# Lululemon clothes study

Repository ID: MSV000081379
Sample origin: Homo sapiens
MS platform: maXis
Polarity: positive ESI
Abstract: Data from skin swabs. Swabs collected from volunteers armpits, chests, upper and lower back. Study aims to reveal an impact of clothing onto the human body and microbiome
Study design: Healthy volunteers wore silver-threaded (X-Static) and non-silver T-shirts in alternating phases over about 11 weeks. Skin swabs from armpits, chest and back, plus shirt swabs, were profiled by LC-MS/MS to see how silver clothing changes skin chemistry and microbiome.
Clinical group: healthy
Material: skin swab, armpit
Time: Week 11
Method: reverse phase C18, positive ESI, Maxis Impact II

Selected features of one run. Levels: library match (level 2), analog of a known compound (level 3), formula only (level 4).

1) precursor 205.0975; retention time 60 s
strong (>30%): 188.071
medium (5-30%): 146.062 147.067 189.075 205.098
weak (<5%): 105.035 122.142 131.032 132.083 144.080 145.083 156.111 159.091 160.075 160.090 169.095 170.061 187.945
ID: Formula C11H12N2O2, ion [M+H]+. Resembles Tryptophan (NC(Cc1c[nH]c2ccccc12)C(=O)O) but not peak for peak; possibly an isomer. The isomer O=C(O)CNCc1c[nH]c2ccccc12 fits about as well. Belongs to Indoles and derivatives.
Peaks: 205.098: precursor; 188.071: C11H10NO2+ (NH3 lost); 170.061: C11H8NO+ (H2O + NH3 lost); 159.091: C10H11N2+ (CH2O2 lost); 146.062: C9H8NO+ (C2H5NO lost); 144.080: C10H10N+ (CH3NO2 lost); 132.083: C9H10N+ (C2H3NO2 lost)

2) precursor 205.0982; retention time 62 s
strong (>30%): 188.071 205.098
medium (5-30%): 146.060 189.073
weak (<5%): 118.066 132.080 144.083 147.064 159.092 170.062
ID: [M+H]+ of Tryptophan (C11H12N2O2); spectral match. NC(Cc1c[nH]c2ccccc12)C(=O)O Ambiguous: O=C(O)CNCc1c[nH]c2ccccc12 fits too.
Peaks: 205.098: precursor; 188.071: C11H10NO2+ (NH3 lost); 170.062: C11H8NO+ (H2O + NH3 lost); 159.092: C10H11N2+ (CH2O2 lost); 146.060: C9H8NO+ (C2H5NO lost); 132.080: C9H10N+ (C2H3NO2 lost); 118.066: C8H8N+ (C3H5NO2 lost)

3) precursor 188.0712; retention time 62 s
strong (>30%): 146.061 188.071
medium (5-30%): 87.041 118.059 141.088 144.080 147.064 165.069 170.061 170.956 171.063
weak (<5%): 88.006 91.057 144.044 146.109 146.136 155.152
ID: Ion formula C11H10NO2+; adduct and structure open. (p = 0.93).
Peaks: 188.071: precursor; 170.061: C11H8NO+ (H2O lost); 146.061: C9H8NO+ (C2H2O lost); 144.080: C10H10N+ (CO2 lost); 144.044: C9H6NO+ (C2H4O lost)

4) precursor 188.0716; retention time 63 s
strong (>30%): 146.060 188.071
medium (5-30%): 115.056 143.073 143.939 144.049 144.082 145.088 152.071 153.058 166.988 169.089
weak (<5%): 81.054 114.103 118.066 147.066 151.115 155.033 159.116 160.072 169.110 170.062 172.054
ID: Ion formula C11H10NO2+; adduct and structure open. (p = 0.91).
Peaks: 188.071: precursor; 170.062: C11H8NO+ (H2O lost); 146.060: C9H8NO+ (C2H2O lost); 144.082: C10H10N+ (CO2 lost); 118.066: C8H8N+ (C3H2O2 lost); 115.056: C9H7+ (C2H3NO2 lost)

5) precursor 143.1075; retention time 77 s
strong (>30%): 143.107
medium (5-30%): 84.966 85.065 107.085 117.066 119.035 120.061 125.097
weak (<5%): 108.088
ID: C8H15O2+; most likely C8H14O2 as [M+H]+. No structure assigned. (p = 0.95).
Chance of each structure for C8H14O2 [M+H]+: gamma-Octanolactone, CCCCC1CCC(=O)O1: 0.45; 3-ethyl-6-methyl-2,5-dioxabicyclo[2.2.1]heptane, CCC1OC2CC1OC2C: 0.03; none of these: 0.52
Peaks: 143.107: precursor; 125.097: C8H13O+ (H2O lost); 107.085: C8H11+ (2 H2O lost); 85.065: C5H9O+ (C3H6O lost)

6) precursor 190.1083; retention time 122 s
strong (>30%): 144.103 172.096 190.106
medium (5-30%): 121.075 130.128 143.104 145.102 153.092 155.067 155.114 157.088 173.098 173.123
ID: Ion formula C8H16NO4+; adduct and structure open. (p = 1.00).
Peaks: 190.106: precursor; 172.096: C8H14NO3+ (H2O lost); 144.103: C7H14NO2+ (CH2O2 lost)

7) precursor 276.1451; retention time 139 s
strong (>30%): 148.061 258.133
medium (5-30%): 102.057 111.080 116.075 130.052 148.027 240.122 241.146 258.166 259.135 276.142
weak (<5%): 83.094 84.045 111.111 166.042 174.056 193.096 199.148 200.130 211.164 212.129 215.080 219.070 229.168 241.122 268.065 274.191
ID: C12H22NO6+; most likely C12H21NO6 as [M+H]+. No structure assigned. Likely class: Carboxylic acids and derivatives. (p = 0.95).
Chance of each structure for C12H21NO6 [M+H]+: CCCC(O)CCC(=O)NC(CCC(=O)O)C(=O)O (in silico): 0.08; 2-(3-hydroxyheptanoylamino)pentanedioic acid, CCCCC(O)CC(=O)NC(CCC(=O)O)C(=O)O (in silico): 0.08; none of these: 0.84
Peaks: 276.142: precursor; 258.133: C12H20NO5+ (H2O lost); 240.122: C12H18NO4+ (2 H2O lost); 212.129: C11H18NO3+ (CH2O2 + H2O lost); 200.130: C10H18NO3+ (C2H4O3 lost); 148.061: C5H10NO4+ (C7H12O2 lost); 130.052: C5H8NO3+ (C7H14O3 lost); 111.080: C7H11O+ (C5H11NO5 lost)

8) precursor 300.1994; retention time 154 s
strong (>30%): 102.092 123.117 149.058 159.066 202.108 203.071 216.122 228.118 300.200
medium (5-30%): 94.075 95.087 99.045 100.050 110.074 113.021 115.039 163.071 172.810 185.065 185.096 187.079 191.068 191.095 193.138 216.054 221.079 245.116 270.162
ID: Unknown.

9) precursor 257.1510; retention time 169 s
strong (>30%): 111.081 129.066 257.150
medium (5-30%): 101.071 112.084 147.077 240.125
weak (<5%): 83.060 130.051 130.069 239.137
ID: C12H21N2O4+; most likely C12H20N2O4 as [M+H]+. No structure assigned. (p = 0.98).
Chance of each structure for C12H20N2O4 [M+H]+: N(2)-[(2E)-3-methylhex-2-enoyl]-glutamine, CCCC(C)=CC(=O)NC(CCC(N)=O)C(=O)O: 0.30; none of these: 0.70
Peaks: 257.150: precursor; 240.125: C12H18NO4+ (NH3 lost); 239.137: C12H19N2O3+ (H2O lost); 147.077: C5H11N2O3+ (C7H10O lost); 129.066: C5H9N2O2+ (C7H12O2 lost); 111.081: C7H11O+ (C5H10N2O3 lost); 101.071: C4H9N2O+ (C8H12O3 lost)

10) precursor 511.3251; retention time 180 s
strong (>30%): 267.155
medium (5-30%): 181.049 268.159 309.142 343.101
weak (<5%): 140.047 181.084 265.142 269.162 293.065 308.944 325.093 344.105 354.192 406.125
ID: Ion formula C26H48NaO8+; adduct and structure open. (p = 0.98).
Peaks: 267.155: C13H24NaO4+

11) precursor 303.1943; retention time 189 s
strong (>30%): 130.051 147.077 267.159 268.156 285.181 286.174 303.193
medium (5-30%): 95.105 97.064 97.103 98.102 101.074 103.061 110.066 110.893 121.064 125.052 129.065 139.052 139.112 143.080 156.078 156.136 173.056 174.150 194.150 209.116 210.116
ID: C14H27N2O5+; most likely C14H26N2O5 as [M+H]+. No structure assigned. Likely class: Carboxylic acids and derivatives. (p = 0.91).
Peaks: 303.193: precursor; 285.181: C14H25N2O4+ (H2O lost); 268.156: C14H22NO4+ (H2O + NH3 lost); 174.150: C9H20NO2+ (C5H7NO3 lost); 173.056: C6H9N2O4+ (C8H18O lost); 147.077: C5H11N2O3+ (C9H16O2 lost); 143.080: C6H11N2O2+ (C8H16O3 lost); 139.112: C9H15O+ (C5H12N2O4 lost); 130.051: C5H8NO3+ (C9H19NO2 lost); 129.065: C5H9N2O2+ (C9H18O3 lost); 121.064: C8H9O+ (C6H18N2O4 lost); 97.103: C7H13+; 97.064: C6H9O+

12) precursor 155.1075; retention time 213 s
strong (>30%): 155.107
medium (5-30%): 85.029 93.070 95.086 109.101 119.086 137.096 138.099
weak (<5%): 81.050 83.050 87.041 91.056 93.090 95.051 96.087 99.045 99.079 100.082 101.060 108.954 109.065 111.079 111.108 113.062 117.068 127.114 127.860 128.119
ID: Ion formula C9H15O2+; adduct and structure open. (p = 1.00).
Peaks: 155.107: precursor; 137.096: C9H13O+ (H2O lost); 127.114: C8H15O+ (CO lost); 119.086: C9H11+ (2 H2O lost); 111.079: C7H11O+ (C2H4O lost); 109.101: C8H13+ (CH2O2 lost); 109.065: C7H9O+ (C2H6O lost); 101.060: C5H9O2+ (C4H6 lost); 99.079: C6H11O+ (C3H4O lost); 99.045: C5H7O2+ (C4H8 lost); 95.086: C7H11+ (C2H4O2 lost); 95.051: C6H7O+ (C3H8O lost); 93.070: C7H9+ (C2H6O2 lost); 91.056: C7H7+ (C2H8O2 lost); 85.029: C4H5O2+ (C5H10 lost); 83.050: C5H7O+ (C4H8O lost)

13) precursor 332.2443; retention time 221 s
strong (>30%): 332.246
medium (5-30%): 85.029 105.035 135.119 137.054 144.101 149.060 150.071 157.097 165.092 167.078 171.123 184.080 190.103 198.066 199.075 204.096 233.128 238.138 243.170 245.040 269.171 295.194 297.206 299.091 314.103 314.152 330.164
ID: [M+H]+ of CAR 10:0;O, C17H33NO5 (rule-based lipid annotation). Only the carbons, unsaturation and extra oxygens of the chain are known.
Peaks: 332.246: precursor; 297.206: C17H29O4+ (H2O + NH3 lost); 165.092: C10H13O2+ (C7H21NO3 lost); 149.060: C9H9O2+ (C8H25NO3 lost); 144.101: C7H14NO2+ (C10H20O3 lost); 135.119: C10H15+ (C7H19NO5 lost); 105.035: C7H5O+; 85.029: C4H5O2+

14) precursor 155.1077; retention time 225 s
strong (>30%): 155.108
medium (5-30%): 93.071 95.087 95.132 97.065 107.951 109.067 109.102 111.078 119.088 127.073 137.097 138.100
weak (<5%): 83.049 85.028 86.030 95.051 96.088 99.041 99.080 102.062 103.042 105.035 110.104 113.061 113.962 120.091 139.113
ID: Ion formula C9H15O2+; adduct and structure open. (p = 0.99).
Chance of each structure for C9H14O2 [M+H]+: Octahydrocoumarin, trans-(-)-, O=C1CCC2CCCCC2O1: 0.09; 5-pentyl-3H-furan-2-one, CCCCCC1=CCC(=O)O1: 0.07; Boschnialactone, CC1CCC2CC(=O)OCC12: 0.04; none of these: 0.80
Peaks: 155.108: precursor; 137.097: C9H13O+ (H2O lost); 113.061: C6H9O2+ (C3H6 lost); 109.102: C8H13+ (CH2O2 lost); 99.080: C6H11O+ (C3H4O lost); 97.065: C6H9O+ (C3H6O lost); 95.087: C7H11+ (C2H4O2 lost); 95.051: C6H7O+ (C3H8O lost); 93.071: C7H9+ (C2H6O2 lost); 85.028: C4H5O2+ (C5H10 lost); 83.049: C5H7O+ (C4H8O lost)

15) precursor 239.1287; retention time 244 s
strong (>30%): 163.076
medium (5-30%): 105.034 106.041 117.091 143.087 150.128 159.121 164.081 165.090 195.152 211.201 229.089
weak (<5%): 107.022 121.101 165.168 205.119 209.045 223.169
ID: C13H19O4+; most likely C13H18O4 as [M+H]+. No structure assigned. Likely class: Benzene and substituted derivatives. (p = 0.95).
Chance of each structure for C13H18O4 [M+H]+: 1-(2-hydroxypropoxy)propan-2-yl benzoate, CC(O)COCC(C)OC(=O)c1ccccc1: 0.30; 3-(3-hydroxypropoxy)propyl benzoate, O=C(OCCCOCCCO)c1ccccc1: 0.12; 2-(2-hydroxypropoxy)propyl benzoate, CC(O)COC(C)COC(=O)c1ccccc1: 0.06; 1-(1-hydroxypropan-2-yloxy)propan-2-yl benzoate, CC(CO)OCC(C)OC(=O)c1ccccc1: 0.06; 2-(1-hydroxypropan-2-yloxy)propyl benzoate, CC(CO)OC(C)COC(=O)c1ccccc1: 0.03; none of these: 0.43
Peaks: 165.090: C10H13O2+ (C3H6O2 lost); 163.076: C10H11O2+ (C3H8O2 lost); 143.087: C11H11+ (C2H8O4 lost); 117.091: C6H13O2+ (C7H6O2 lost); 105.034: C7H5O+ (C6H14O3 lost)

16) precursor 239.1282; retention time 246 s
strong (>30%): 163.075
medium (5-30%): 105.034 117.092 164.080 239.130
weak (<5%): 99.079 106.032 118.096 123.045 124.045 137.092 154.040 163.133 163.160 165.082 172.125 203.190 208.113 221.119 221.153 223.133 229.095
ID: C13H19O4+; most likely C13H18O4 as [M+H]+. No structure assigned. (p = 0.96).
Chance of each structure for C13H18O4 [M+H]+: 1-(2-hydroxypropoxy)propan-2-yl benzoate, CC(O)COCC(C)OC(=O)c1ccccc1: 0.30; 3-(3-hydroxypropoxy)propyl benzoate, O=C(OCCCOCCCO)c1ccccc1: 0.12; 2-(2-hydroxypropoxy)propyl benzoate, CC(O)COC(C)COC(=O)c1ccccc1: 0.06; 1-(1-hydroxypropan-2-yloxy)propan-2-yl benzoate, CC(CO)OCC(C)OC(=O)c1ccccc1: 0.06; 2-(1-hydroxypropan-2-yloxy)propyl benzoate, CC(CO)OC(C)COC(=O)c1ccccc1: 0.03; none of these: 0.43
Peaks: 239.130: precursor; 163.075: C10H11O2+ (C3H8O2 lost); 123.045: C7H7O2+ (C6H12O2 lost); 117.092: C6H13O2+ (C7H6O2 lost); 105.034: C7H5O+ (C6H14O3 lost); 99.079: C6H11O+ (C7H8O3 lost)

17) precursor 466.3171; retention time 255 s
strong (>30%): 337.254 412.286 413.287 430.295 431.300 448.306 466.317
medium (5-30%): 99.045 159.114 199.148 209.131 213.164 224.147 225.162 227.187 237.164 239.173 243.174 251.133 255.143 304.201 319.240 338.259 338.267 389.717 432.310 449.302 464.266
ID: Level 3: C26H43NO6 | [M+H]+ | glycocholic acid or isomer | CC(CCC(=O)NCC(=O)O)C1CCC2C3C(O)CC4CC(O)CCC4(C)C3CC(O)C12C Could also be glycohyocholic acid (CC(CCC(=O)NCC(=O)O)C1CCC2C3C(O)C(O)C4CC(O)CCC4(C)C3CCC12C).
Peaks: 466.317: precursor; 448.306: C26H42NO5+ (H2O lost); 430.295: C26H40NO4+ (2 H2O lost); 412.286: C26H38NO3+ (3 H2O lost); 337.254: C24H33O+ (C2H11NO5 lost); 319.240: C24H31+ (C2H13NO6 lost); 243.174: C17H23O+; 225.162: C17H21+; 213.164: C16H21+; 209.131: C16H17+; 199.148: C15H19+

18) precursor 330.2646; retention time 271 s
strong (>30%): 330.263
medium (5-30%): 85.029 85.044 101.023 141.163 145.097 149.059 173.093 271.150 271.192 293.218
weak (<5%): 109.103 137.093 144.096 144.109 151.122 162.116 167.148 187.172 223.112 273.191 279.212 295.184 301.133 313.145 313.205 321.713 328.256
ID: Lipid: CAR 11:0 (C18H35NO4, [M+H]+). Branching and the place of the chain on the backbone are not determined.
Peaks: 271.192: C15H27O4+ (C3H9N lost); 149.059: C9H9O2+ (C9H27NO2 lost); 141.163: C10H21+ (C8H15NO4 lost); 101.023: C4H5O3+; 85.029: C4H5O2+

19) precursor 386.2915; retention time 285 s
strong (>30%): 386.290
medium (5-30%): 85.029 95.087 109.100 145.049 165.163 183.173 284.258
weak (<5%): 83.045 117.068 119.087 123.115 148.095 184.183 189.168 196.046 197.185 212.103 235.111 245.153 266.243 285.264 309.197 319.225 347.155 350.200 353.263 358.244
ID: Lipid: CAR 14:1;O (C21H39NO5, [M+H]+). The places of the oxygens and of any double bond are not determined.
Peaks: 386.290: precursor; 319.225: C20H31O3+ (CH9NO2 lost); 284.258: C17H34NO2+ (C4H6O3 lost); 183.173: C12H23O+; 165.163: C12H21+; 145.049: C6H9O4+; 123.115: C9H15+; 119.087: C9H11+; 117.068: C9H9+; 109.100: C8H13+; 95.087: C7H11+; 85.029: C4H5O2+

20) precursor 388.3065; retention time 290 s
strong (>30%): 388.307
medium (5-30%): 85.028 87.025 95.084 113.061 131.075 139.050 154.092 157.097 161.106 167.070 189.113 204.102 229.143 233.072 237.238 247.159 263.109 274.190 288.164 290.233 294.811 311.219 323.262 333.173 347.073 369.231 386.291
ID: [M+H]+ of CAR 14:0;O, C21H41NO5 (rule-based lipid annotation). The places of the oxygens and of any double bond are not determined.
Peaks: 388.307: precursor; 311.219: C18H31O4+ (C3H11NO lost); 290.233: C15H32NO4+ (C6H10O lost); 229.143: C12H21O4+ (C9H21NO lost); 189.113: C9H17O4+ (C12H25NO lost); 167.070: C9H11O3+; 113.061: C6H9O2+; 95.084: C7H11+; 85.028: C4H5O2+
